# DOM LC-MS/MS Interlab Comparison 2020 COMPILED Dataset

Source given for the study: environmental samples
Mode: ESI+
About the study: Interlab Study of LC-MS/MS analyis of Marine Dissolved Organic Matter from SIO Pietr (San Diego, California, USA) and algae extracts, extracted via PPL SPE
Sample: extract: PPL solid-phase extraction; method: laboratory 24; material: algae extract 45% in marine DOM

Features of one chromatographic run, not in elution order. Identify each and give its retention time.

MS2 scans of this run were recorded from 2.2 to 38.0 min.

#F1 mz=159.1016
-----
99.0805 / 999 = C6H11O+ loss of C2H4O2
127.0755 / 520 = C7H11O2+ loss of CH4O
81.0700 / 366 = C6H9+ loss of C2H6O3
57.0338 / 70 = C3H5O+ loss of C5H10O2
145.0861 / 41 = C7H13O3+ loss of CH2
109.0649 / 35
123.1169 / 31
95.0857 / 26
85.0649 / 21
131.0857 / 18
83.0856 / 16
99.0443 / 14
141.0910 / 13
79.0543 / 13
-----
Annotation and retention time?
Ion C8H15O3+, likely [M+H]+ of C8H14O3; structure open. (p = 0.96). RT = 795 s

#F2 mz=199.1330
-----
181.1225 / 999 = C11H17O2+ loss of H2O
123.0806 / 639 = C8H11O+ loss of C3H8O2
121.1013 / 630 = C9H13+ loss of C2H6O3
163.1119 / 610 = C11H15O+ loss of 2 H2O
135.1170 / 256 = C10H15+ loss of CH2O2 + H2O
93.0701 / 150 = C7H9+ loss of C4H10O3
139.0756 / 121 = C8H11O2+ loss of C3H8O
153.1275 / 110 = C10H17O+ loss of CH2O2
107.0856 / 109 = C8H11+ loss of C3H8O3
111.1170 / 104 = C8H15+ loss of C3H4O3
69.0701 / 101 = C5H9+ loss of C6H10O3
111.0442 / 96 = C6H7O2+ loss of C5H12O
145.1013 / 94 = C11H13+ loss of 3 H2O
95.0857 / 89 = C7H11+ loss of C4H8O3
-----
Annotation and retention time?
Composition C11H19O3+; not identified further. (p = 1.00). RT = 815 s

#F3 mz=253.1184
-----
221.0923 / 999 = C11H13N2O3+ loss of CH4O
221.1287 / 718
253.1202 / 272 = precursor
193.0864 / 251 = C11H13O3+ loss of CH4N2O
175.0758 / 173 = C11H11O2+ loss of CH6N2O2
193.1340 / 172
221.0812 / 151
147.0806 / 132 = C10H11O+ loss of C2H6N2O3
179.0706 / 120 = C10H11O3+ loss of C2H6N2O
235.1330 / 119
207.1021 / 111
235.0972 / 111
195.1020 / 101 = C11H15O3+ loss of CH2N2O
165.0914 / 101 = C10H13O2+ loss of C2H4N2O2
-----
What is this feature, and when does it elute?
Ion C12H17N2O4+, likely [M+H]+ of C12H16N2O4; structure open. (p = 0.95). RT = 804 s.
Possible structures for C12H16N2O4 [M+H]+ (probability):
COC(=O)CCc1cnc(CCC(=O)OC)nc1: 5%
methyl 3-[5-(3-methoxy-3-oxopropyl)pyrazin-2-yl]propanoate, COC(=O)CCc1cnc(CCC(=O)OC)cn1: 5%
something else: 90%

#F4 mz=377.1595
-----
377.1609 / 999 = precursor
359.1484 / 652 = C20H23O6+ loss of H2O
299.1280 / 506 = C18H19O4+ loss of C2H6O3
313.1429 / 414 = C19H21O4+ loss of CH2O2 + H2O
271.1329 / 410 = C17H19O3+ loss of C3H6O4
331.1533 / 389 = C19H23O5+ loss of CH2O2
317.1371 / 384
345.1338 / 318 = C19H21O6+ loss of CH4O
257.1172 / 310 = C16H17O3+ loss of C4H8O4
239.1069 / 273 = C16H15O2+ loss of C4H10O5
285.1114 / 270
253.1223 / 252 = C17H17O2+ loss of C3H8O5
331.1174 / 246 = C18H19O6+ loss of C2H6O
299.0919 / 239 = C17H15O5+ loss of C3H10O2
-----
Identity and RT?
Composition C20H25O7+; not identified further. (p = 1.00). RT = 847 s

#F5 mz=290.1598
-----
223.0967 / 999 = C12H15O4+ loss of CH9NO2
255.1230 / 517 = C13H19O5+ loss of H2O + NH3
163.0754 / 333 = C10H11O2+ loss of C3H13NO4
195.1018 / 320 = C11H15O3+ loss of C2H9NO3
111.0441 / 224 = C6H7O2+ loss of C7H17NO4
209.0811 / 216 = C11H13O4+ loss of C2H11NO2
135.0806 / 204 = C9H11O+ loss of C4H13NO5
191.0704 / 186 = C11H11O3+ loss of C2H13NO3
241.1074 / 136 = C12H17O5+ loss of CH7NO
181.0863 / 106 = C10H13O3+ loss of C3H11NO3
223.1328 / 101
258.0761 / 94
230.0799 / 92
258.1114 / 88
-----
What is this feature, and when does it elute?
Composition C13H24NO6+; not identified further. (p = 1.00). RT = 829 s

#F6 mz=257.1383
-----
165.0912 / 999 = C10H13O2+ loss of C3H8O3
179.1068 / 660 = C11H15O2+ loss of C2H6O3
193.0862 / 597 = C11H13O3+ loss of C2H8O2
225.1125 / 535 = C12H17O4+ loss of CH4O
207.1019 / 460 = C12H15O3+ loss of CH6O2
197.1174 / 339 = C11H17O3+ loss of C2H4O2
257.1384 / 313 = precursor
179.0704 / 313 = C10H11O3+ loss of C3H10O2
165.0549 / 284
225.0762 / 277
197.0811 / 274 = C10H13O4+ loss of C3H8O
161.0963 / 261 = C11H13O+ loss of C2H8O4
147.0807 / 250 = C10H11O+ loss of C3H10O4
239.1284 / 248 = C13H19O4+ loss of H2O
-----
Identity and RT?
Ion C13H21O5+, likely [M+H]+ of C13H20O5; structure open. (p = 0.85). RT = 829 s

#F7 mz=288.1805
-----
114.0914 / 999 = C6H12NO+ loss of C8H14O4
256.1544 / 717 = C13H22NO4+ loss of CH4O
224.1283 / 628 = C12H18NO3+ loss of C2H8O2
288.1806 / 356 = precursor
206.1178 / 307 = C12H16NO2+ loss of C2H10O3
221.1174 / 274 = C13H17O3+ loss of CH9NO2
96.0808 / 234 = C6H10N+ loss of C8H16O5
228.1597 / 233 = C12H22NO3+ loss of C2H4O2
129.0911 / 201 = C7H13O2+ loss of C7H13NO3
146.1177 / 163 = C7H16NO2+ loss of C7H10O3
95.0492 / 112 = C6H7O+ loss of C8H19NO4
111.0441 / 100 = C6H7O2+ loss of C8H19NO3
253.1435 / 91 = C14H21O4+ loss of H2O + NH3
178.1227 / 71 = C11H16NO+ loss of C3H10O4
-----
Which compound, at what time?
Composition C14H26NO5+; not identified further. Class: Fatty Acyls. (p = 1.00). RT = 852 s

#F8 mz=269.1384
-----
269.1384 / 999 = precursor
251.1281 / 731 = C14H19O4+ loss of H2O
209.0811 / 706 = C11H13O4+ loss of C3H8O
191.0704 / 616 = C11H11O3+ loss of C3H10O2
191.1067 / 593 = C12H15O2+ loss of C2H6O3
177.0548 / 573
237.0760 / 565
209.1175 / 556 = C12H17O3+ loss of C2H4O2
163.0754 / 490 = C10H11O2+ loss of C4H10O3
237.1123 / 480 = C13H17O4+ loss of CH4O
177.0912 / 472 = C11H13O2+ loss of C3H8O3
219.1019 / 466 = C13H15O3+ loss of CH6O2
165.0912 / 382 = C10H13O2+ loss of C4H8O3
131.0494 / 381 = C9H7O+ loss of C5H14O4
-----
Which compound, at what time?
Composition C14H21O5+; not identified further. (p = 1.00). RT = 806 s

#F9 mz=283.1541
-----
237.1125 / 999 = C13H17O4+ loss of C2H6O
205.0862 / 935 = C12H13O3+ loss of C3H10O2
177.0912 / 515 = C11H13O2+ loss of C4H10O3
251.0914 / 312
223.0969 / 307 = C12H15O4+ loss of C3H8O
191.0706 / 249
163.0755 / 233 = C10H11O2+ loss of C5H12O3
149.0963 / 216 = C10H13O+ loss of C5H10O4
265.1074 / 199
191.1067 / 173 = C12H15O2+ loss of C3H8O3
209.1174 / 171 = C12H17O3+ loss of C3H6O2
265.1435 / 166 = C15H21O4+ loss of H2O
233.0811 / 152
205.1225 / 148 = C13H17O2+ loss of C2H6O3
-----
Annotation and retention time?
Ion C15H23O5+, likely [M+H]+ of C15H22O5; structure open. (p = 0.94). RT = 816 s

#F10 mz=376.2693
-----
90.0550 / 999 = C3H8NO2+
340.2485 / 563 = C19H34NO4+ loss of 2 H2O
251.2007 / 205 = C16H27O2+ loss of C3H11NO4
308.2222 / 197 = C18H30NO3+ loss of CH8O3
280.2274 / 163 = C17H30NO2+ loss of C2H8O4
322.2378 / 138 = C19H32NO3+ loss of 3 H2O
233.1902 / 118 = C16H25O+ loss of C3H13NO5
95.0855 / 111 = C7H11+
109.1012 / 111 = C8H13+
81.0700 / 82 = C6H9+
215.1795 / 77 = C16H23+ loss of C3H15NO6
216.2355 / 65
135.1170 / 59 = C10H15+
67.0544 / 48 = C5H7+
-----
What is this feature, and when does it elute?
Composition C19H38NO6+; not identified further. Class: Carboxylic acids and derivatives. (p = 1.00). RT = 840 s

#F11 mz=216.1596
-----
181.1224 / 999 = C11H17O2+ loss of H2O + NH3
163.1119 / 223 = C11H15O+ loss of 2 H2O + NH3
123.0805 / 179 = C8H11O+ loss of C3H11NO2
199.1330 / 165 = C11H19O3+ loss of NH3
152.0788 / 155
121.1013 / 151 = C9H13+ loss of C2H9NO3
124.0840 / 78
135.1169 / 75 = C10H15+ loss of CH7NO3
166.0946 / 72
153.1275 / 43 = C10H17O+ loss of CH5NO2
138.0996 / 39
151.0755 / 35
184.1051 / 29
145.1013 / 24
-----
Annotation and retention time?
Ion C11H22NO3+, likely [M+NH4]+ of C11H18O3; structure open. (p = 0.94). RT = 815 s.
Possible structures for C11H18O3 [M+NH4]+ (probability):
5-(6-oxoheptyl)oxolan-2-one, CC(=O)CCCCCC1CCC(=O)O1: 30%
undecane-2,5,10-trione, CC(=O)CCCCC(=O)CCC(C)=O: 12%
CC(=O)CCCCC1OC(=O)CC1C (in silico): 4%
something else: 54%

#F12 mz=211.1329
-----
133.1012 / 999 = C10H13+ loss of C2H6O3
149.0598 / 482 = C9H9O2+ loss of C3H10O
91.0543 / 443 = C7H7+ loss of C5H12O3
117.0699 / 306 = C9H9+ loss of C3H10O3
151.0754 / 283 = C9H11O2+ loss of C3H8O
105.0335 / 276 = C7H5O+ loss of C5H14O2
161.0962 / 234 = C11H13O+ loss of CH6O2
105.0699 / 184 = C8H9+ loss of C4H10O3
179.0704 / 176
123.0805 / 143 = C8H11O+ loss of C4H8O2
165.0911 / 132 = C10H13O2+ loss of C2H6O
137.0598 / 125 = C8H9O2+ loss of C4H10O
193.1224 / 116 = C12H17O2+ loss of H2O
211.1331 / 112 = precursor
-----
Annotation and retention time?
Composition C12H19O3+; not identified further. (p = 1.00). RT = 833 s

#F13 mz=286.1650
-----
165.0913 / 999 = C10H13O2+ loss of C4H11NO3
104.0707 / 653 = C4H10NO2+ loss of C10H14O3
286.1652 / 454 = precursor
137.0964 / 354 = C9H13O+ loss of C5H11NO4
254.1391 / 234 = C13H20NO4+ loss of CH4O
268.1548 / 165 = C14H22NO4+ loss of H2O
139.0756 / 130 = C8H11O2+ loss of C6H13NO3
240.1595 / 123 = C13H22NO3+ loss of CH2O2
158.1176 / 104 = C8H16NO2+ loss of C6H8O3
226.1436 / 96 = C12H20NO3+ loss of C2H4O2
155.1071 / 66 = C9H15O2+ loss of C5H9NO3
254.1022 / 61
194.0812 / 60
251.1283 / 54 = C14H19O4+ loss of H2O + NH3
-----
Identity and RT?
Composition C14H24NO5+; not identified further. (p = 0.99). RT = 818 s

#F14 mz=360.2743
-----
360.2747 / 999 = precursor
60.0447 / 983 = C2H6NO+
187.1332 / 500 = C10H19O3+ loss of C9H19NO2
142.1229 / 499 = C8H16NO+
173.1175 / 448 = C9H17O3+ loss of C10H21NO2
342.2636 / 352 = C19H36NO4+ loss of H2O
228.1597 / 322 = C12H22NO3+ loss of C7H16O2
160.1334 / 312 = C8H18NO2+
225.1489 / 290
325.1297 / 269
311.1130 / 265
172.1335 / 229 = C9H18NO2+ loss of C10H20O3
265.1072 / 190
196.1333 / 190 = C11H18NO2+ loss of C8H20O3
-----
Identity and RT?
Ion C19H38NO5+, likely [M+H]+ of C19H37NO5; structure open. (p = 0.84). RT = 841 s

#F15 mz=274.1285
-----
210.0763 / 999 = C10H12NO4+ loss of C2H8O2
242.1025 / 479 = C11H16NO5+ loss of CH4O
182.0814 / 294 = C9H12NO3+ loss of C3H8O3
225.0759 / 125 = C11H13O5+ loss of CH7NO
156.0656 / 113 = C7H10NO3+ loss of C5H10O3
207.1018 / 92
214.0727 / 91
257.1028 / 68 = C12H17O6+ loss of NH3
274.1283 / 67 = precursor
239.1282 / 58
193.0496 / 55 = C10H9O4+ loss of C2H11NO2
257.1385 / 54
214.1062 / 51
197.0808 / 42 = C10H13O4+ loss of C2H7NO2
-----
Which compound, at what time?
Composition C12H20NO6+; not identified further. (p = 0.99). RT = 799 s

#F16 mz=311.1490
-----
233.1174 / 999 = C14H17O3+ loss of C2H6O3
293.1383 / 816 = C16H21O5+ loss of H2O
205.0863 / 742 = C12H13O3+ loss of C4H10O3
311.1486 / 722 = precursor
251.0916 / 707 = C13H15O5+ loss of C3H8O
261.1123 / 682 = C15H17O4+ loss of CH6O2
219.1020 / 629 = C13H15O3+ loss of C3H8O3
233.0812 / 598 = C13H13O4+ loss of C3H10O2
191.1069 / 579 = C12H15O2+ loss of C4H8O4
265.1439 / 578 = C15H21O4+ loss of CH2O2
205.1226 / 532 = C13H17O2+ loss of C3H6O4
279.1209 / 523
247.1332 / 521 = C15H19O3+ loss of CH2O2 + H2O
275.1280 / 513 = C16H19O4+ loss of 2 H2O
-----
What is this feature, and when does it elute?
Ion C16H23O6+, likely [M+H]+ of C16H22O6; structure open. (p = 0.97). RT = 816 s

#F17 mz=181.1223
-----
163.1118 / 999 = C11H15O+ loss of H2O
121.1013 / 955 = C9H13+ loss of C2H4O2
181.1224 / 879 = precursor
105.0700 / 412 = C8H9+ loss of C3H8O2
123.0805 / 383 = C8H11O+ loss of C3H6O
139.1119 / 348 = C9H15O+ loss of C2H2O
121.0649 / 311 = C8H9O+ loss of C3H8O
145.1013 / 254 = C11H13+ loss of 2 H2O
107.0856 / 245 = C8H11+ loss of C3H6O2
135.1169 / 240 = C10H15+ loss of CH2O2
93.0700 / 237 = C7H9+ loss of C4H8O2
125.0598 / 210 = C7H9O2+ loss of C4H8
95.0856 / 178 = C7H11+ loss of C4H6O2
135.0805 / 166 = C9H11O+ loss of C2H6O
-----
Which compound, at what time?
Composition C11H17O2+; not identified further. (p = 1.00). RT = 805 s

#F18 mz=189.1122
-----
83.0856 / 999 = C6H11+ loss of C3H6O4
111.0805 / 833 = C7H11O+ loss of C2H6O3
189.1122 / 789 = precursor
157.0861 / 436 = C8H13O3+ loss of CH4O
139.0755 / 381 = C8H11O2+ loss of CH6O2
143.1068 / 207 = C8H15O2+ loss of CH2O2
55.0546 / 117 = C4H7+ loss of C5H10O4
69.0700 / 113 = C5H9+ loss of C4H8O4
129.0910 / 91 = C7H13O2+ loss of C2H4O2
175.0967 / 76 = C8H15O4+ loss of CH2
125.0962 / 46 = C8H13O+ loss of CH2O2 + H2O
121.0649 / 44 = C8H9O+ loss of CH8O3
93.0700 / 43 = C7H9+ loss of C2H8O4
171.1017 / 39
-----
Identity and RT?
Composition C9H17O4+; not identified further. (p = 1.00). RT = 845 s

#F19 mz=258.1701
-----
191.1068 / 999 = C12H15O2+ loss of CH9NO2
163.1118 / 997 = C11H15O+ loss of C2H9NO3
173.0963 / 622 = C12H13O+ loss of CH11NO3
107.0493 / 530 = C7H7O+ loss of C6H17NO3
180.1101 / 425
241.1436 / 389 = C13H21O4+ loss of NH3
227.1279 / 352 = C12H19O4+ loss of CH5N
145.1013 / 336 = C11H13+ loss of C2H11NO4
135.1169 / 317 = C10H15+ loss of C3H9NO4
181.1223 / 305 = C11H17O2+ loss of C2H7NO2
121.1013 / 266 = C9H13+ loss of C4H11NO4
208.1049 / 233
97.0649 / 230 = C6H9O+ loss of C7H15NO3
153.1275 / 214 = C10H17O+ loss of C3H7NO3
-----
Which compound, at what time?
Composition C13H24NO4+; not identified further. (p = 1.00). RT = 842 s

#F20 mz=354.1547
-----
322.1285 / 999 = C16H20NO6+ loss of CH4O
354.1553 / 839 = precursor
336.1438 / 705 = C17H22NO6+ loss of H2O
304.1177 / 560 = C16H18NO5+ loss of CH6O2
262.1063 / 315
294.1331 / 276 = C15H20NO5+ loss of C2H4O2
276.1215 / 240
280.1177 / 233 = C14H18NO5+ loss of C3H6O2
322.0941 / 189
336.2168 / 180
234.1121 / 139 = C13H16NO3+ loss of C4H8O4
308.1481 / 133
272.0916 / 123 = C15H14NO4+ loss of C2H10O3
138.0916 / 122 = C8H12NO+
-----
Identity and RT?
Ion C17H24NO7+, likely [M+H]+ of C17H23NO7; structure open. (p = 0.96). RT = 798 s

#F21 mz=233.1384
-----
183.1018 / 999 = C10H15O3+ loss of CH6O2
123.0805 / 515 = C8H11O+ loss of C3H10O4
151.0755 / 388 = C9H11O2+ loss of C2H10O3
95.0856 / 306 = C7H11+ loss of C4H10O5
155.1068 / 265 = C9H15O2+ loss of C2H6O3
201.1123 / 84 = C10H17O4+ loss of CH4O
105.0700 / 82 = C8H9+ loss of C3H12O5
165.0912 / 80 = C10H13O2+ loss of CH8O3
169.0860 / 77 = C9H13O3+ loss of C2H8O2
215.1282 / 57 = C11H19O4+ loss of H2O
173.0963 / 54
81.0700 / 46 = C6H9+ loss of C5H12O5
109.0051 / 40
141.0912 / 36
-----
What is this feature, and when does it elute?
Ion C11H21O5+, likely [M+H]+ of C11H20O5; structure open. (p = 0.97). RT = 841 s

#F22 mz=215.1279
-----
165.0912 / 999 = C10H13O2+ loss of CH6O2
137.0963 / 660 = C9H13O+ loss of C2H6O3
99.0441 / 317 = C5H7O2+ loss of C6H12O2
183.1017 / 176 = C10H15O3+ loss of CH4O
119.0856 / 165 = C9H11+ loss of C2H8O4
79.0543 / 96 = C6H7+ loss of C5H12O4
123.0806 / 87 = C8H11O+ loss of C3H8O3
197.1174 / 74 = C11H17O3+ loss of H2O
121.0649 / 67 = C8H9O+ loss of C3H10O3
95.0856 / 53 = C7H11+ loss of C4H8O4
127.1118 / 48 = C8H15O+ loss of C3H4O3
183.0654 / 43
123.0442 / 33
109.1013 / 31
-----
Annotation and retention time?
Composition C11H19O4+; not identified further. (p = 1.00). RT = 807 s

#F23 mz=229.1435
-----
179.1068 / 999 = C11H15O2+ loss of CH6O2
137.0962 / 750 = C9H13O+ loss of C3H8O3
137.0599 / 684
197.1173 / 620 = C11H17O3+ loss of CH4O
197.0811 / 591
169.0861 / 571 = C9H13O3+ loss of C3H8O
165.0548 / 524
133.1013 / 431 = C10H13+ loss of C2H8O4
151.1118 / 423 = C10H15O+ loss of C2H6O3
129.0547 / 342 = C6H9O3+ loss of C6H12O
155.0703 / 340 = C8H11O3+ loss of C4H10O
161.0962 / 334 = C11H13O+ loss of CH8O3
109.0649 / 326 = C7H9O+ loss of C5H12O3
151.0755 / 297 = C9H11O2+ loss of C3H10O2
-----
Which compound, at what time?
Ion C12H21O4+, likely [M+H]+ of C12H20O4; structure open. (p = 0.91). RT = 856 s

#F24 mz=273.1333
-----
223.0967 / 999 = C12H15O4+ loss of CH6O2
163.0755 / 615 = C10H11O2+ loss of C3H10O4
195.1018 / 515 = C11H15O3+ loss of C2H6O3
111.0442 / 409 = C6H7O2+ loss of C7H14O4
135.0806 / 375 = C9H11O+ loss of C4H10O5
209.0810 / 286 = C11H13O4+ loss of C2H8O2
191.0704 / 257 = C11H11O3+ loss of C2H10O3
255.1233 / 231 = C13H19O5+ loss of H2O
181.0861 / 204 = C10H13O3+ loss of C3H8O3
121.0649 / 151 = C8H9O+ loss of C5H12O5
213.0912 / 89
213.1122 / 78 = C11H17O4+ loss of C2H4O2
241.1077 / 67 = C12H17O5+ loss of CH4O
185.0961 / 55
-----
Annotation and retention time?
Ion C13H21O6+, likely [M+H]+ of C13H20O6; structure open. (p = 0.93). RT = 828 s

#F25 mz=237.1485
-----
237.1486 / 999 = precursor
159.1169 / 176 = C12H15+ loss of C2H6O3
181.0860 / 124 = C10H13O3+ loss of C4H8
219.1381 / 96 = C14H19O2+ loss of H2O
177.0911 / 78 = C11H13O2+ loss of C3H8O
163.0755 / 77 = C10H11O2+ loss of C4H10O
177.1274 / 77 = C12H17O+ loss of C2H4O2
135.0805 / 53 = C9H11O+ loss of C5H10O2
191.1068 / 45 = C12H15O2+ loss of C2H6O
177.0549 / 44
205.0862 / 42
131.0856 / 39 = C10H11+ loss of C4H10O3
205.0498 / 38
149.0962 / 38 = C10H13O+ loss of C4H8O2
-----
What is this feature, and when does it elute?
Composition C14H21O3+; not identified further. (p = 1.00). RT = 849 s

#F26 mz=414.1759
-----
382.1496 / 999 = C18H24NO8+ loss of CH4O
350.1234 / 927 = C17H20NO7+ loss of C2H8O2
318.0973 / 432 = C16H16NO6+ loss of C3H12O3
262.1073 / 385 = C14H16NO4+ loss of C5H12O5
414.1770 / 251 = precursor
379.1391 / 228 = C19H23O8+ loss of H2O + NH3
204.1748 / 172 = C14H22N+
364.1411 / 132
322.1288 / 126 = C16H20NO6+ loss of C3H8O3
397.1494 / 124 = C19H25O9+ loss of NH3
336.1441 / 111 = C17H22NO6+ loss of C2H6O3
246.1120 / 110 = C14H16NO3+ loss of C5H12O6
276.1229 / 108 = C15H18NO4+ loss of C4H10O5
396.1673 / 103
-----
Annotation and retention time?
Tentative composition C19H28NO9+. (p = 0.72). RT = 795 s

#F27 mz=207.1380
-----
111.0805 / 999 = C7H11O+ loss of C6H8O
207.1380 / 566 = precursor
189.1274 / 465 = C13H17O+ loss of H2O
161.1325 / 318 = C12H17+ loss of CH2O2
107.0491 / 276 = C7H7O+ loss of C6H12O
147.1169 / 262 = C11H15+ loss of C2H4O2
119.0856 / 254 = C9H11+ loss of C4H8O2
171.1168 / 189 = C13H15+ loss of 2 H2O
105.0699 / 169 = C8H9+ loss of C5H10O2
147.0441 / 169
147.0805 / 156 = C10H11O+ loss of C3H8O
149.0962 / 149 = C10H13O+ loss of C3H6O
151.0754 / 134 = C9H11O2+ loss of C4H8
119.0492 / 130 = C8H7O+ loss of C5H12O
-----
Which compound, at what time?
Composition C13H19O2+; not identified further. (p = 1.00). RT = 852 s

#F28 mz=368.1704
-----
368.1710 / 999 = precursor
350.1595 / 852 = C18H24NO6+ loss of H2O
336.1434 / 792 = C17H22NO6+ loss of CH4O
318.1335 / 625 = C17H20NO5+ loss of CH6O2
336.1075 / 619
276.1214 / 383
350.1293 / 321
290.1371 / 299
308.1120 / 279
197.1048 / 275 = C10H15NO3+•
351.1437 / 274 = C18H23O7+ loss of NH3
138.0915 / 263 = C8H12NO+
290.1033 / 234 = C15H16NO5+ loss of C3H10O2
318.0992 / 233
-----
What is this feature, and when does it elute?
Tentative composition C18H26NO7+. (p = 0.83). RT = 798 s

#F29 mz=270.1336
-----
210.1126 / 999 = C11H16NO3+ loss of C2H4O2
144.0657 / 441 = C6H10NO3+ loss of C7H10O2
182.1178 / 184 = C10H16NO2+ loss of C3H4O3
242.1390 / 176 = C12H20NO4+ loss of CO
238.1070 / 168 = C12H16NO4+ loss of CH4O
150.0915 / 157 = C9H12NO+ loss of C4H8O4
186.0764 / 142 = C8H12NO4+ loss of C5H8O
84.0444 / 126 = C4H6NO+ loss of C9H14O4
270.1332 / 115 = precursor
154.0499 / 76 = C7H8NO3+ loss of C6H12O2
129.0546 / 73 = C6H9O3+ loss of C7H11NO2
178.0864 / 71 = C10H12NO2+ loss of C3H8O3
127.0755 / 66 = C7H11O2+ loss of C6H9NO3
126.0549 / 59 = C6H8NO2+ loss of C7H12O3
-----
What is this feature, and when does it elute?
Composition C13H20NO5+; not identified further. (p = 0.99). RT = 828 s
